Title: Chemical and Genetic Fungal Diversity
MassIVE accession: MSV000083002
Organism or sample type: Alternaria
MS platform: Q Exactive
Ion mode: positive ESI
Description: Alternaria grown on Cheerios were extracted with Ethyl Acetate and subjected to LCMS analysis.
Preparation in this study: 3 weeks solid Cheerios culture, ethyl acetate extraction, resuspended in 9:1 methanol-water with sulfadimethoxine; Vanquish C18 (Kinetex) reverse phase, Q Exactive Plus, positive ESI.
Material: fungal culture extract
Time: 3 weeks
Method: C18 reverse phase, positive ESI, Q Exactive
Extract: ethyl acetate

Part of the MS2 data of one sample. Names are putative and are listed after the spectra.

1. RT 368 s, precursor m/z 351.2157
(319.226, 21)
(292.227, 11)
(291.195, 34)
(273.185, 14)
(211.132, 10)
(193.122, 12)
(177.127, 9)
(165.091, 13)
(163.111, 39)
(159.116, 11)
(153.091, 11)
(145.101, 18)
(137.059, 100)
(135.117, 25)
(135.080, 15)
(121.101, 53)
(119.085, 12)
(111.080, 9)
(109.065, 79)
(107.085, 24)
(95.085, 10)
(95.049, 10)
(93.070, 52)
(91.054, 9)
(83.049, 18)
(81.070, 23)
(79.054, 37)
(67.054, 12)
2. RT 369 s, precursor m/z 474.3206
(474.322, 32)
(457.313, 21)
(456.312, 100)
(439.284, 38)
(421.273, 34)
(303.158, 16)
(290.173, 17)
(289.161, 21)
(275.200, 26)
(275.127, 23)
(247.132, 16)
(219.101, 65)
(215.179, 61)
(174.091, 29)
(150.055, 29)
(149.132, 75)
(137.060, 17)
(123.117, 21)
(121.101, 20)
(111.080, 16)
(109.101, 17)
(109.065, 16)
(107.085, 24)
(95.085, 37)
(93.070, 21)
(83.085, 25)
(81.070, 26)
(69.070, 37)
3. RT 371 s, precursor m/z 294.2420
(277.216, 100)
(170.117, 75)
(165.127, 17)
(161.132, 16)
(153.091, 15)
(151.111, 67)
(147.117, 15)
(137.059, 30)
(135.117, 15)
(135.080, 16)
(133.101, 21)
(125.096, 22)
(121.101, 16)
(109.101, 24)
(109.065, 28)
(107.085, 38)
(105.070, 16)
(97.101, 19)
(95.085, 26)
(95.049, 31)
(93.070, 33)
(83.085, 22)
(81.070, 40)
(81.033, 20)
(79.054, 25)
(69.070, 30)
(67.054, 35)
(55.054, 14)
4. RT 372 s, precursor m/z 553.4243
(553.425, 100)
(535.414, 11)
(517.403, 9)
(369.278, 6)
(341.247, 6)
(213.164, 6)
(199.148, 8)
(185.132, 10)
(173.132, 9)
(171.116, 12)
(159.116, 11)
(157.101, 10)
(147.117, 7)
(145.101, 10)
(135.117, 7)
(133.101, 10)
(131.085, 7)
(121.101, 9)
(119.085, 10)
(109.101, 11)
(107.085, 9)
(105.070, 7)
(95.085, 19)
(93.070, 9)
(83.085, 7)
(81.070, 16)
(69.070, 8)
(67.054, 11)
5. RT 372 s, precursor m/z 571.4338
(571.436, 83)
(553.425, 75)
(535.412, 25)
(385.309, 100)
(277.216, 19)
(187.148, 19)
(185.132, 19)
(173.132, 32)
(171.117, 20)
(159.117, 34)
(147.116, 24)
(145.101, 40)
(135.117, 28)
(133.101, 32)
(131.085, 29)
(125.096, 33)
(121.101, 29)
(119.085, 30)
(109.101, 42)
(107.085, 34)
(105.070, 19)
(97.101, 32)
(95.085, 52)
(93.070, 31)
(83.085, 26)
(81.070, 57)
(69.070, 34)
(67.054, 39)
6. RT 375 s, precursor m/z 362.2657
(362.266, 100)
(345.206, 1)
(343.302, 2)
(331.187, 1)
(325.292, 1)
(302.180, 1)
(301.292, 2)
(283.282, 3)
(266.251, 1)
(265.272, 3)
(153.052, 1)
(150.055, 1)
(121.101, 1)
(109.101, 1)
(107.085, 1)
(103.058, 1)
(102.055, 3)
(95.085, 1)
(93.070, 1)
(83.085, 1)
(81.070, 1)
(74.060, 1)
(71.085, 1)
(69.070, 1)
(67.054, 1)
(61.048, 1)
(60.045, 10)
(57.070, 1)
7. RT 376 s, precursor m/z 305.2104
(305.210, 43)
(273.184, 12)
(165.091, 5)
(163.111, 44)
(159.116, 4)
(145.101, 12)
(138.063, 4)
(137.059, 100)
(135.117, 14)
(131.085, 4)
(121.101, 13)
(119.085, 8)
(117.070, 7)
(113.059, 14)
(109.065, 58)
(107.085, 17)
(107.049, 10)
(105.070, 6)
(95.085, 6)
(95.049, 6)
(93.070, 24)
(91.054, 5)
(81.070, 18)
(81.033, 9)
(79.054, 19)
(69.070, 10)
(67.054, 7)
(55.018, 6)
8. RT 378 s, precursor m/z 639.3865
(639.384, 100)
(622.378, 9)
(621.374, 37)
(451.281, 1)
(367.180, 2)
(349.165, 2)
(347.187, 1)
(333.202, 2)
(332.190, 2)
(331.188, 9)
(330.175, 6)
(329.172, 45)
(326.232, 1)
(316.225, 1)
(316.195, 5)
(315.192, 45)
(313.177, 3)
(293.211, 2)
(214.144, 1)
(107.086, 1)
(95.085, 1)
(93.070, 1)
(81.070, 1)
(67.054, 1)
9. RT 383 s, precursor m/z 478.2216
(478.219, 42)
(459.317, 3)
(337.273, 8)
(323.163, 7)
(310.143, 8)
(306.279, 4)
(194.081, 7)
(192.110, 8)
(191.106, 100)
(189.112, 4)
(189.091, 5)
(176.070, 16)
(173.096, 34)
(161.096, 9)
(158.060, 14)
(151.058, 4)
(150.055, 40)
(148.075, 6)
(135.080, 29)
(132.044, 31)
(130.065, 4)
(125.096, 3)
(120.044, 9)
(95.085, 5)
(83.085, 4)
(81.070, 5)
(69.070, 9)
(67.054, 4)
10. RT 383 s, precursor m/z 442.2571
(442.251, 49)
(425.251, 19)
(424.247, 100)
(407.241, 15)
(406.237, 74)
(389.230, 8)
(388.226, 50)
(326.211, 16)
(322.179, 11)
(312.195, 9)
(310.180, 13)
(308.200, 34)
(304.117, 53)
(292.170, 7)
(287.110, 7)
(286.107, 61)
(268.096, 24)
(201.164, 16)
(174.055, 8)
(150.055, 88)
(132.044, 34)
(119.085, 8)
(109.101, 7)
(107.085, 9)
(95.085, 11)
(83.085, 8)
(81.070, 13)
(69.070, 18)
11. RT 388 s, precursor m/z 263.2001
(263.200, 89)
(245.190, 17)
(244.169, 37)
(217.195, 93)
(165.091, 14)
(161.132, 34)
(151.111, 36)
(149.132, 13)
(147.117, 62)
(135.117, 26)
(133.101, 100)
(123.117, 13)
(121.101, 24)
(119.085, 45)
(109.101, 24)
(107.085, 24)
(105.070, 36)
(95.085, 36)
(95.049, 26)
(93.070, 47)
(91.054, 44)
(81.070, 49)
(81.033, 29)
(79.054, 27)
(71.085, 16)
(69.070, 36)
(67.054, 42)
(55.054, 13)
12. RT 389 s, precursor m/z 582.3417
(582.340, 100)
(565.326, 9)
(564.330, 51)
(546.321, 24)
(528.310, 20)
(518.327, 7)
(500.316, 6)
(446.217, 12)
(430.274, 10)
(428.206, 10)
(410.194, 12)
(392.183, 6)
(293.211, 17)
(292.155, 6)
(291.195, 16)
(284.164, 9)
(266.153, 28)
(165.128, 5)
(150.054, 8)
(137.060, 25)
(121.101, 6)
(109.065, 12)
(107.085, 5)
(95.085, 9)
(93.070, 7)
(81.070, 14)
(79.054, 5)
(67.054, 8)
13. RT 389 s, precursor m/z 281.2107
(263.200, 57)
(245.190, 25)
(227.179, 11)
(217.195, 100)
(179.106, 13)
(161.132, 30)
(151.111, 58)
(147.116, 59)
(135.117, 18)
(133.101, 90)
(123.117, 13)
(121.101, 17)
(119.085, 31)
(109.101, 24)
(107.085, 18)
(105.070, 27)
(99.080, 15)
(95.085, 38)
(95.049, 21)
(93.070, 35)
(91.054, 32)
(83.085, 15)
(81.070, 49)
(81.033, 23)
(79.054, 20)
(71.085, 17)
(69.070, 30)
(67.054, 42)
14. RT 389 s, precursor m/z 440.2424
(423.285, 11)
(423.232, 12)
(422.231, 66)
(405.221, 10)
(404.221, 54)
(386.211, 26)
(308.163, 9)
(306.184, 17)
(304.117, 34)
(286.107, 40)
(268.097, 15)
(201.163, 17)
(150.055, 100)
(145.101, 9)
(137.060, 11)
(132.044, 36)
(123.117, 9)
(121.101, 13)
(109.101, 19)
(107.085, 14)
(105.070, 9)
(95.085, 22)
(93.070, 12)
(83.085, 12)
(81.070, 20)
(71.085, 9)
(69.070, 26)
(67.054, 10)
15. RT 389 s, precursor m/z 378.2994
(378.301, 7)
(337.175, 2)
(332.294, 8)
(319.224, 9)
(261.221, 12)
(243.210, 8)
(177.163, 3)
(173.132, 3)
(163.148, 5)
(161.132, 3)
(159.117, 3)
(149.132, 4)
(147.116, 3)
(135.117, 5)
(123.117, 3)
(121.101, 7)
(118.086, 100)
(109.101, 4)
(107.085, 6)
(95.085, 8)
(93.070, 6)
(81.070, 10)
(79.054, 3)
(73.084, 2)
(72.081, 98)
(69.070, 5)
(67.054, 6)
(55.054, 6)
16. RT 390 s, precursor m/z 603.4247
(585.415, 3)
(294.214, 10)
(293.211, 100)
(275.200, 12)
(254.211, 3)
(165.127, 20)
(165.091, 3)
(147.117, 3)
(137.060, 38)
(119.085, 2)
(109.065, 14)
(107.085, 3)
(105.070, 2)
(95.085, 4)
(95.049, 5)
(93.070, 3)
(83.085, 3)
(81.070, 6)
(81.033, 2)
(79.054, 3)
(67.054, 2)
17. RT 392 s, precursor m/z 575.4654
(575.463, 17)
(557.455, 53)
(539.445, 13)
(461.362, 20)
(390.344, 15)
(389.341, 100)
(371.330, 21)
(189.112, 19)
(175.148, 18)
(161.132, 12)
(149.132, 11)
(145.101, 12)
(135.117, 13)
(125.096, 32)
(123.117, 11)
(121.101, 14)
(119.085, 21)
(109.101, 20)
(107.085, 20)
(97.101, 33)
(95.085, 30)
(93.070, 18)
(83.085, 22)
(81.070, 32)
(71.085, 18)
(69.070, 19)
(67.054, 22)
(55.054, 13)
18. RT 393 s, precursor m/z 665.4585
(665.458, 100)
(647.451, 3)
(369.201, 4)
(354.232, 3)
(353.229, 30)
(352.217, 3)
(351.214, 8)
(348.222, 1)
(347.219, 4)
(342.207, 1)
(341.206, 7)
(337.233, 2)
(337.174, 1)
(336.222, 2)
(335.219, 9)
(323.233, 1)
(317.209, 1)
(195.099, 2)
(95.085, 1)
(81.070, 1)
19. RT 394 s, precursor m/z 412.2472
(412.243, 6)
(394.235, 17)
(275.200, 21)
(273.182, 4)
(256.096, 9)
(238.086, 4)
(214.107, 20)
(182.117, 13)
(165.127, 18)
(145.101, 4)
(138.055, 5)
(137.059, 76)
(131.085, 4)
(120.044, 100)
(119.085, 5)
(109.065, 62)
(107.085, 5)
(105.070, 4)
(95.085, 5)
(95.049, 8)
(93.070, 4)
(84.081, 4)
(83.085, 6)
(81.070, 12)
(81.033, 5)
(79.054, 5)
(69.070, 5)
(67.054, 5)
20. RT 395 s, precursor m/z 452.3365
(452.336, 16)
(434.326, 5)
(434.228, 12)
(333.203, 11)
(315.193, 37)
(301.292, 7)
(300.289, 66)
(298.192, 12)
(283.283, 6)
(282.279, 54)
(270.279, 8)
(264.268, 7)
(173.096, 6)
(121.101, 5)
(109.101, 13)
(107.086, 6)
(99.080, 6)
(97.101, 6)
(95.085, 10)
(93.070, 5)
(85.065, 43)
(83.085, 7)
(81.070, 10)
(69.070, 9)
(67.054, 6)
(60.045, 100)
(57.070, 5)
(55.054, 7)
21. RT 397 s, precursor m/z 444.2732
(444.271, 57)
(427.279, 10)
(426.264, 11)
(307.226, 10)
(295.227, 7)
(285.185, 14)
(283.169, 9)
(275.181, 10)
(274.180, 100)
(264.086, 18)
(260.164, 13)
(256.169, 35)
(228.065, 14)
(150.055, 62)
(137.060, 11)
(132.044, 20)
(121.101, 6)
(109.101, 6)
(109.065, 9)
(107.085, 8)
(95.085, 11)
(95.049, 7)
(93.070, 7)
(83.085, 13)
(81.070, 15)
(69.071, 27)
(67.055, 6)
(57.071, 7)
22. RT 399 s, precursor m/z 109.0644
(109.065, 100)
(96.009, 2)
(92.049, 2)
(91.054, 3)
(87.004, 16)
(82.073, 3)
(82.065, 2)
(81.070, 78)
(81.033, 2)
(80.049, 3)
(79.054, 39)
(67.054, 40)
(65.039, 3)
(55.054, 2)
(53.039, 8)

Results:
1 (351.2157): Composition C20H31O5+; not identified further. Estimated probability 1.00.
Peak formulas, by exact mass: m/z 67.054 C5H7+; m/z 79.054 C6H7+; m/z 81.070 C6H9+; m/z 83.049 C5H7O+; m/z 91.054 C7H7+; m/z 93.070 C7H9+; m/z 95.049 C6H7O+; m/z 95.085 C7H11+; m/z 107.085 C8H11+; m/z 109.065 C7H9O+; m/z 111.080 C7H11O+; m/z 119.085 C9H11+; m/z 135.080 C9H11O+; m/z 135.117 C10H15+; m/z 137.059 C8H9O2+; m/z 145.101 C11H13+; m/z 153.091 C9H13O2+ (C11H18O3 lost); m/z 159.116 C12H15+ (C8H16O5 lost); m/z 163.111 C11H15O+ (C9H16O4 lost); m/z 165.091 C10H13O2+ (C10H18O3 lost); m/z 177.127 C12H17O+ (C8H14O4 lost); m/z 193.122 C12H17O2+ (C8H14O3 lost); m/z 211.132 C12H19O3+ (C8H12O2 lost); m/z 273.185 C18H25O2+ (C2H6O3 lost); m/z 291.195 C18H27O3+ (C2H4O2 lost)
2 (474.3206): Composition C28H44NO5+; not identified further.
Peak formulas, by exact mass: m/z 69.070 C5H9+; m/z 81.070 C6H9+; m/z 83.085 C6H11+; m/z 93.070 C7H9+; m/z 95.085 C7H11+; m/z 107.085 C8H11+; m/z 109.065 C7H9O+; m/z 109.101 C8H13+; m/z 111.080 C7H11O+; m/z 123.117 C9H15+; m/z 137.060 C8H9O2+; m/z 149.132 C11H17+; m/z 150.055 C8H8NO2+; m/z 174.091 C11H12NO+; m/z 215.179 C16H23+; m/z 219.101 C13H15O3+; m/z 247.132 C15H19O3+; m/z 275.127 C16H19O4+ (C12H25NO lost); m/z 275.200 C18H27O2+ (C10H17NO3 lost); m/z 303.158 C18H23O4+ (C10H21NO lost); m/z 421.273 C28H37O3+ (2 H2O + NH3 lost); m/z 439.284 C28H39O4+ (H2O + NH3 lost); m/z 456.312 C28H42NO4+ (H2O lost); m/z 474.322 C28H44NO5+ precursor
3 (294.2420): Composition C18H32NO2+; not identified further. Estimated probability 0.98.
Peak formulas, by exact mass: m/z 55.054 C4H7+; m/z 67.054 C5H7+; m/z 69.070 C5H9+; m/z 79.054 C6H7+; m/z 81.033 C5H5O+; m/z 81.070 C6H9+; m/z 83.085 C6H11+; m/z 93.070 C7H9+; m/z 95.049 C6H7O+ (C12H25NO lost); m/z 95.085 C7H11+ (C11H21NO2 lost); m/z 97.101 C7H13+ (C11H19NO2 lost); m/z 105.070 C8H9+ (C10H23NO2 lost); m/z 107.085 C8H11+ (C10H21NO2 lost); m/z 109.065 C7H9O+ (C11H23NO lost); m/z 109.101 C8H13+ (C10H19NO2 lost); m/z 125.096 C8H13O+ (C10H19NO lost); m/z 133.101 C10H13+ (C8H19NO2 lost); m/z 135.080 C9H11O+ (C9H21NO lost); m/z 135.117 C10H15+ (C8H17NO2 lost); m/z 137.059 C8H9O2+ (C10H23N lost); m/z 147.117 C11H15+ (C7H17NO2 lost); m/z 151.111 C10H15O+ (C8H17NO lost); m/z 153.091 C9H13O2+ (C9H19N lost); m/z 161.132 C12H17+ (C6H15NO2 lost); m/z 165.127 C11H17O+ (C7H15NO lost); m/z 170.117 C9H16NO2+ (C9H16 lost); m/z 277.216 C18H29O2+ (NH3 lost)
4 (553.4243): Ion formula probably C36H57O4+. Estimated probability 0.52. Co-elutes with 5, which gives this ion as a fragment: possibly formed in the source.
Peak formulas, by exact mass: m/z 67.054 C5H7+; m/z 69.070 C5H9+; m/z 81.070 C6H9+; m/z 83.085 C6H11+; m/z 93.070 C7H9+; m/z 95.085 C7H11+; m/z 105.070 C8H9+; m/z 107.085 C8H11+; m/z 109.101 C8H13+; m/z 119.085 C9H11+; m/z 131.085 C10H11+; m/z 133.101 C10H13+; m/z 135.117 C10H15+; m/z 145.101 C11H13+; m/z 147.117 C11H15+; m/z 157.101 C12H13+; m/z 159.116 C12H15+; m/z 171.116 C13H15+; m/z 173.132 C13H17+; m/z 185.132 C14H17+; m/z 199.148 C15H19+; m/z 213.164 C16H21+; m/z 341.247 C23H33O2+; m/z 369.278 C25H37O2+ (C11H20O2 lost); m/z 517.403 C36H53O2+ (2 H2O lost); m/z 535.414 C36H55O3+ (H2O lost); m/z 553.425 C36H57O4+ precursor
5 (571.4338): Composition C36H59O5+; not identified further. Estimated probability 0.96.
Peak formulas, by exact mass: m/z 67.054 C5H7+; m/z 69.070 C5H9+; m/z 81.070 C6H9+; m/z 83.085 C6H11+; m/z 93.070 C7H9+; m/z 95.085 C7H11+; m/z 97.101 C7H13+; m/z 105.070 C8H9+; m/z 107.085 C8H11+; m/z 109.101 C8H13+; m/z 119.085 C9H11+; m/z 125.096 C8H13O+; m/z 131.085 C10H11+; m/z 133.101 C10H13+; m/z 135.117 C10H15+; m/z 145.101 C11H13+; m/z 147.116 C11H15+; m/z 159.117 C12H15+; m/z 171.117 C13H15+; m/z 173.132 C13H17+; m/z 185.132 C14H17+; m/z 187.148 C14H19+; m/z 277.216 C18H29O2+; m/z 385.309 C26H41O2+ (C10H18O3 lost); m/z 535.412 C36H55O3+ (2 H2O lost); m/z 553.425 C36H57O4+ (H2O lost); m/z 571.436 C36H59O5+ precursor
6 (362.2657): Composition C20H37NNaO3+; not identified further. This ion alone may not settle the call.
Peak formulas, by exact mass: m/z 57.070 C4H9+; m/z 60.045 C2H6NO+; m/z 67.054 C5H7+; m/z 69.070 C5H9+; m/z 71.085 C5H11+; m/z 74.060 C3H8NO+; m/z 81.070 C6H9+; m/z 83.085 C6H11+; m/z 93.070 C7H9+; m/z 95.085 C7H11+; m/z 102.055 C4H8NO2+; m/z 107.085 C8H11+; m/z 109.101 C8H13+; m/z 153.052 C6H10NaO3+; m/z 362.266 C20H37NNaO3+ precursor
7 (305.2104): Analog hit: Nandrolone | CC12CCC3C4CCC(=O)C=C4CCC3C1CCC2O | [M+H]+ | delta +30.0106 | +CH2O. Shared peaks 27, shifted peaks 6. Likely C19H28O3, observed as [M+H]+. The scaffold is a hypothesis.
Peak formulas, by exact mass: m/z 55.018 C3H3O+; m/z 67.054 C5H7+; m/z 69.070 C5H9+; m/z 79.054 C6H7+; m/z 81.070 C6H9+; m/z 91.054 C7H7+; m/z 93.070 C7H9+; m/z 95.085 C7H11+; m/z 105.070 C8H9+; m/z 107.049 C7H7O+ (C12H22O2 lost); m/z 107.085 C8H11+ (C11H18O3 lost); m/z 109.065 C7H9O+ (C12H20O2 lost); m/z 113.059 C6H9O2+ (C13H20O lost); m/z 117.070 C9H9+ (C10H20O3 lost); m/z 119.085 C9H11+ (C10H18O3 lost); m/z 131.085 C10H11+ (C9H18O3 lost); m/z 135.117 C10H15+ (C9H14O3 lost); m/z 137.059 C8H9O2+ (C11H20O lost); m/z 145.101 C11H13+ (C8H16O3 lost); m/z 159.116 C12H15+ (C7H14O3 lost); m/z 163.111 C11H15O+ (C8H14O2 lost); m/z 165.091 C10H13O2+ (C9H16O lost); m/z 305.210 C19H29O3+ precursor
8 (639.3865): C36H56NaO8+; most likely C36H56O8 as [M+Na]+. No structure assigned.
Peak formulas, by exact mass: m/z 293.211 C18H29O3+; m/z 313.177 C18H26NaO3+; m/z 315.192 C18H28NaO3+; m/z 329.172 C18H26NaO4+; m/z 331.188 C18H28NaO4+; m/z 621.374 C36H54NaO7+ (H2O lost); m/z 639.384 C36H56NaO8+ precursor
9 (478.2216): C28H32NO6+; most likely C28H31NO6 as [M+H]+. No structure assigned. Likely class: Benzene and substituted derivatives. Estimated probability 0.91.
Peak formulas, by exact mass: m/z 69.070 C5H9+; m/z 81.070 C6H9+; m/z 83.085 C6H11+; m/z 95.085 C7H11+; m/z 120.044 C7H6NO+; m/z 132.044 C8H6NO+; m/z 135.080 C9H11O+; m/z 148.075 C9H10NO+; m/z 150.055 C8H8NO2+; m/z 158.060 C10H8NO+; m/z 161.096 C11H13O+; m/z 173.096 C12H13O+; m/z 176.070 C10H10NO2+; m/z 189.091 C12H13O2+; m/z 191.106 C12H15O2+; m/z 194.081 C10H12NO3+; m/z 310.143 C19H20NO3+ (C9H12O3 lost); m/z 323.163 C21H23O3+ (C7H9NO3 lost); m/z 478.219 C28H32NO6+ precursor
Ranked candidates for C28H31NO6 [M+H]+: CC(C)(c1ccc(OCC(O)CNc2ccccc2C(=O)O)cc1)c1ccc(OCC2CO2)cc1 (in silico), p=22%; something else, p=78%
10 (442.2571): Composition C26H36NO5+; not identified further. Estimated probability 0.98.
Peak formulas, by exact mass: m/z 69.070 C5H9+; m/z 81.070 C6H9+; m/z 83.085 C6H11+; m/z 95.085 C7H11+; m/z 107.085 C8H11+; m/z 109.101 C8H13+; m/z 119.085 C9H11+; m/z 132.044 C8H6NO+; m/z 150.055 C8H8NO2+; m/z 174.055 C10H8NO2+; m/z 201.164 C15H21+; m/z 268.096 C16H14NO3+ (C10H22O2 lost); m/z 286.107 C16H16NO4+ (C10H20O lost); m/z 292.170 C20H22NO+ (C6H14O4 lost); m/z 304.117 C16H18NO5+ (C10H18 lost); m/z 308.200 C21H26NO+ (C5H10O4 lost); m/z 310.180 C20H24NO2+ (C6H12O3 lost); m/z 312.195 C20H26NO2+ (C6H10O3 lost); m/z 322.179 C21H24NO2+ (C5H12O3 lost); m/z 326.211 C21H28NO2+ (C5H8O3 lost); m/z 388.226 C26H30NO2+ (3 H2O lost); m/z 406.237 C26H32NO3+ (2 H2O lost); m/z 424.247 C26H34NO4+ (H2O lost)
11 (263.2001): Composition C17H27O2+; not identified further. Estimated probability 1.00. May be an in-source fragment of 13.
Peak formulas, by exact mass: m/z 55.054 C4H7+; m/z 67.054 C5H7+ (C12H20O2 lost); m/z 69.070 C5H9+ (C12H18O2 lost); m/z 71.085 C5H11+ (C12H16O2 lost); m/z 79.054 C6H7+ (C11H20O2 lost); m/z 81.033 C5H5O+ (C12H22O lost); m/z 81.070 C6H9+ (C11H18O2 lost); m/z 91.054 C7H7+ (C10H20O2 lost); m/z 93.070 C7H9+ (C10H18O2 lost); m/z 95.049 C6H7O+ (C11H20O lost); m/z 95.085 C7H11+ (C10H16O2 lost); m/z 105.070 C8H9+ (C9H18O2 lost); m/z 107.085 C8H11+ (C9H16O2 lost); m/z 109.101 C8H13+ (C9H14O2 lost); m/z 119.085 C9H11+ (C8H16O2 lost); m/z 123.117 C9H15+ (C8H12O2 lost); m/z 133.101 C10H13+ (C7H14O2 lost); m/z 135.117 C10H15+ (C7H12O2 lost); m/z 147.117 C11H15+ (C6H12O2 lost); m/z 149.132 C11H17+ (C6H10O2 lost); m/z 151.111 C10H15O+ (C7H12O lost); m/z 161.132 C12H17+ (C5H10O2 lost); m/z 165.091 C10H13O2+ (C7H14 lost); m/z 217.195 C16H25+ (CH2O2 lost); m/z 245.190 C17H25O+ (H2O lost); m/z 263.200 C17H27O2+ precursor
12 (582.3417): Formula only (level 4): ion C34H48NO7+; adduct uncertain.
Peak formulas, by exact mass: m/z 67.054 C5H7+; m/z 79.054 C6H7+; m/z 81.070 C6H9+; m/z 93.070 C7H9+; m/z 95.085 C7H11+; m/z 107.085 C8H11+; m/z 109.065 C7H9O+; m/z 137.060 C8H9O2+; m/z 150.054 C8H8NO2+; m/z 165.128 C11H17O+; m/z 266.153 C18H20NO+; m/z 284.164 C18H22NO2+; m/z 291.195 C18H27O3+; m/z 292.155 C16H22NO4+; m/z 293.211 C18H29O3+; m/z 392.183 C21H28O7+•; m/z 410.194 C24H28NO5+ (C10H20O2 lost); m/z 428.206 C24H30NO6+ (C10H18O lost); m/z 430.274 C29H36NO2+ (C5H12O5 lost); m/z 446.217 C24H32NO7+ (C10H16 lost); m/z 500.316 C33H42NO3+ (CH6O4 lost); m/z 518.327 C33H44NO4+ (CH2O2 + H2O lost); m/z 528.310 C34H42NO4+ (3 H2O lost); m/z 546.321 C34H44NO5+ (2 H2O lost); m/z 564.330 C34H46NO6+ (H2O lost); m/z 582.340 C34H48NO7+ precursor
13 (281.2107): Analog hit: FA 18:2;O3 | [M+H-2H2O]+ | delta -12.0000 | -C. 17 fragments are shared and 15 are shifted. Ion formula C17H29O3+. The formula is firmer than the structure.
Peak formulas, by exact mass: m/z 67.054 C5H7+; m/z 69.070 C5H9+; m/z 71.085 C5H11+; m/z 79.054 C6H7+; m/z 81.070 C6H9+; m/z 83.085 C6H11+ (C11H18O3 lost); m/z 91.054 C7H7+ (C10H22O3 lost); m/z 93.070 C7H9+ (C10H20O3 lost); m/z 95.049 C6H7O+ (C11H22O2 lost); m/z 95.085 C7H11+ (C10H18O3 lost); m/z 105.070 C8H9+ (C9H20O3 lost); m/z 107.085 C8H11+ (C9H18O3 lost); m/z 109.101 C8H13+ (C9H16O3 lost); m/z 119.085 C9H11+ (C8H18O3 lost); m/z 123.117 C9H15+ (C8H14O3 lost); m/z 133.101 C10H13+ (C7H16O3 lost); m/z 135.117 C10H15+ (C7H14O3 lost); m/z 147.116 C11H15+ (C6H14O3 lost); m/z 151.111 C10H15O+ (C7H14O2 lost); m/z 161.132 C12H17+ (C5H12O3 lost); m/z 217.195 C16H25+ (CH2O2 + H2O lost); m/z 227.179 C17H23+ (3 H2O lost); m/z 245.190 C17H25O+ (2 H2O lost); m/z 263.200 C17H27O2+ (H2O lost)
14 (440.2424): Ion formula probably C26H34NO5+. This ion alone may not settle the call. Estimated probability 0.70.
Peak formulas, by exact mass: m/z 67.054 C5H7+; m/z 69.070 C5H9+; m/z 71.085 C5H11+; m/z 81.070 C6H9+; m/z 83.085 C6H11+; m/z 93.070 C7H9+; m/z 95.085 C7H11+; m/z 105.070 C8H9+; m/z 107.085 C8H11+; m/z 109.101 C8H13+; m/z 123.117 C9H15+; m/z 132.044 C8H6NO+; m/z 137.060 C8H9O2+; m/z 145.101 C11H13+; m/z 150.055 C8H8NO2+; m/z 201.163 C15H21+; m/z 268.097 C16H14NO3+ (C10H20O2 lost); m/z 286.107 C16H16NO4+ (C10H18O lost); m/z 304.117 C16H18NO5+ (C10H16 lost); m/z 306.184 C21H24NO+ (C5H10O4 lost); m/z 308.163 C20H22NO2+ (C6H12O3 lost); m/z 386.211 C26H28NO2+ (3 H2O lost); m/z 404.221 C26H30NO3+ (2 H2O lost); m/z 422.231 C26H32NO4+ (H2O lost)
15 (378.2994): Composition C23H40NO3+; not identified further. Estimated probability 1.00.
Peak formulas, by exact mass: m/z 55.054 C4H7+; m/z 67.054 C5H7+; m/z 69.070 C5H9+; m/z 72.081 C4H10N+; m/z 81.070 C6H9+; m/z 93.070 C7H9+; m/z 95.085 C7H11+; m/z 107.085 C8H11+; m/z 109.101 C8H13+; m/z 118.086 C5H12NO2+; m/z 135.117 C10H15+; m/z 163.148 C12H19+; m/z 243.210 C18H27+ (C5H13NO3 lost); m/z 261.221 C18H29O+ (C5H11NO2 lost); m/z 332.294 C22H38NO+ (CH2O2 lost); m/z 378.301 C23H40NO3+ precursor
16 (603.4247): Ion formula probably C36H59O7+.
Peak formulas, by exact mass: m/z 81.070 C6H9+; m/z 95.049 C6H7O+; m/z 95.085 C7H11+; m/z 109.065 C7H9O+; m/z 137.060 C8H9O2+; m/z 165.127 C11H17O+; m/z 275.200 C18H27O2+; m/z 293.211 C18H29O3+
17 (575.4654): Ion formula probably C36H63O5+. This ion alone may not settle the call.
Peak formulas, by exact mass: m/z 55.054 C4H7+; m/z 67.054 C5H7+; m/z 69.070 C5H9+; m/z 71.085 C5H11+; m/z 81.070 C6H9+; m/z 83.085 C6H11+; m/z 93.070 C7H9+; m/z 95.085 C7H11+; m/z 97.101 C7H13+; m/z 107.085 C8H11+; m/z 109.101 C8H13+; m/z 119.085 C9H11+; m/z 123.117 C9H15+; m/z 125.096 C8H13O+; m/z 135.117 C10H15+; m/z 145.101 C11H13+; m/z 149.132 C11H17+; m/z 161.132 C12H17+; m/z 175.148 C13H19+; m/z 189.112 C9H17O4+; m/z 371.330 C26H43O+; m/z 389.341 C26H45O2+ (C10H18O3 lost); m/z 461.362 C29H49O4+ (C7H14O lost); m/z 539.445 C36H59O3+ (2 H2O lost); m/z 557.455 C36H61O4+ (H2O lost); m/z 575.463 C36H63O5+ precursor
18 (665.4585): C36H66NaO9+; most likely C36H66O9 as [M+Na]+. No structure assigned. Likely class: Fatty Acyls.
Peak formulas, by exact mass: m/z 195.099 C9H16NaO3+; m/z 335.219 C18H32NaO4+; m/z 337.233 C18H34NaO4+; m/z 347.219 C19H32NaO4+; m/z 351.214 C18H32NaO5+; m/z 353.229 C18H34NaO5+; m/z 665.458 C36H66NaO9+ precursor
19 (412.2472): Composition C25H34NO4+; not identified further.
Peak formulas, by exact mass: m/z 67.054 C5H7+; m/z 69.070 C5H9+; m/z 79.054 C6H7+; m/z 81.033 C5H5O+; m/z 81.070 C6H9+; m/z 83.085 C6H11+; m/z 84.081 C5H10N+; m/z 95.049 C6H7O+; m/z 95.085 C7H11+; m/z 105.070 C8H9+; m/z 107.085 C8H11+; m/z 109.065 C7H9O+; m/z 119.085 C9H11+; m/z 120.044 C7H6NO+; m/z 137.059 C8H9O2+; m/z 138.055 C7H8NO2+; m/z 165.127 C11H17O+; m/z 182.117 C10H16NO2+; m/z 214.107 C10H16NO4+ (C15H18 lost); m/z 256.096 C15H14NO3+ (C10H20O lost); m/z 275.200 C18H27O2+ (C7H7NO2 lost); m/z 412.243 C25H34NO4+ precursor
20 (452.3365): Ion formula probably C26H46NO5+. Estimated probability 0.88.
Peak formulas, by exact mass: m/z 55.054 C4H7+; m/z 57.070 C4H9+; m/z 60.045 C2H6NO+; m/z 67.054 C5H7+; m/z 69.070 C5H9+; m/z 81.070 C6H9+; m/z 83.085 C6H11+; m/z 85.065 C5H9O+; m/z 93.070 C7H9+; m/z 95.085 C7H11+; m/z 97.101 C7H13+; m/z 99.080 C6H11O+; m/z 107.086 C8H11+; m/z 109.101 C8H13+; m/z 173.096 C12H13O+; m/z 264.268 C18H34N+ (C8H12O5 lost); m/z 270.279 C17H36NO+ (C9H10O4 lost); m/z 282.279 C18H36NO+ (C8H10O4 lost); m/z 300.289 C18H38NO2+ (C8H8O3 lost); m/z 434.326 C26H44NO4+ (H2O lost); m/z 452.336 C26H46NO5+ precursor
21 (444.2732): Composition C26H38NO5+; not identified further.
Peak formulas, by exact mass: m/z 57.071 C4H9+; m/z 67.055 C5H7+; m/z 69.071 C5H9+; m/z 81.070 C6H9+; m/z 83.085 C6H11+; m/z 93.070 C7H9+; m/z 95.049 C6H7O+; m/z 95.085 C7H11+; m/z 107.085 C8H11+; m/z 109.065 C7H9O+; m/z 109.101 C8H13+; m/z 132.044 C8H6NO+; m/z 137.060 C8H9O2+; m/z 150.055 C8H8NO2+; m/z 228.065 C13H10NO3+; m/z 256.169 C17H22NO+ (C9H16O4 lost); m/z 260.164 C16H22NO2+ (C10H16O3 lost); m/z 264.086 C13H14NO5+ (C13H24 lost); m/z 274.180 C17H24NO2+ (C9H14O3 lost); m/z 283.169 C19H23O2+ (C7H15NO3 lost); m/z 285.185 C19H25O2+ (C7H13NO3 lost); m/z 307.226 C19H31O3+ (C7H7NO2 lost); m/z 426.264 C26H36NO4+ (H2O lost); m/z 444.271 C26H38NO5+ precursor
22 (109.0644): Composition C7H9O+; not identified further.
Peak formulas, by exact mass: m/z 53.039 C4H5+ (C3H4O lost); m/z 67.054 C5H7+ (C2H2O lost); m/z 79.054 C6H7+ (CH2O lost); m/z 81.070 C6H9+ (CO lost); m/z 91.054 C7H7+ (H2O lost); m/z 109.065 C7H9O+ precursor
